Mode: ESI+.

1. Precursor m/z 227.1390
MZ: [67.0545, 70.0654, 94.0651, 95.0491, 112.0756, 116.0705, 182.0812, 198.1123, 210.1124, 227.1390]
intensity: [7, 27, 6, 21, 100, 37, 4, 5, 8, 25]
label: ["C5H7+", "C4H8N+", "C6H8N+", "C6H7O+", "C6H10NO+", "C5H10NO2+", "C9H12NO3+ (loss of C2H7N)", "C10H16NO3+ (loss of CH3N)", "C11H16NO3+ (loss of NH3)", "C11H19N2O3+ precursor"]
Assignment: Likely formula C11H18N2O3 ([M+H]+, ion C11H19N2O3+). Class: Carboxylic acids and derivatives. RT 0.4 min.

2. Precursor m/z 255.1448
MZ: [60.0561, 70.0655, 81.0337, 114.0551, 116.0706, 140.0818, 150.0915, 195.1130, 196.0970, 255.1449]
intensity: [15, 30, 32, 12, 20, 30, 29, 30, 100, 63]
label: [null, "C4H8N+", "C5H5O+", "C5H8NO2+", "C5H10NO2+", "C6H10N3O+", "C9H12NO+", "C10H15N2O2+ (loss of CH4N2O)", "C10H14NO3+ (loss of CH5N3)", "C11H19N4O3+ precursor"]
Assignment: Likely formula C11H18N4O3 ([M+H]+, ion C11H19N4O3+). Class: Carboxylic acids and derivatives. RT 0.5 min.

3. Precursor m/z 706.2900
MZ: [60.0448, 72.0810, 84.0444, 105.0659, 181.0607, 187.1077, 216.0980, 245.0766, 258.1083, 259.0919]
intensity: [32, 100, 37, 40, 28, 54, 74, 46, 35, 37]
label: ["C2H6NO+", "C4H10N+", "C4H6NO+", "C3H9N2O2+", "C8H9N2O3+", "C8H15N2O3+", "C8H14N3O4+", "C9H13N2O6+", "C10H16N3O5+", "C10H15N2O6+"]
Assignment: Likely formula C27H43N7O15 ([M+H]+, ion C27H44N7O15+). RT 0.4 min.

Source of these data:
Organism: Homo sapiens
Acquired on: Q Exactive
Time: 19:00 h
Extract: 80% methanol
Material: saliva
Study: SEED - Saliva Dataset
Repository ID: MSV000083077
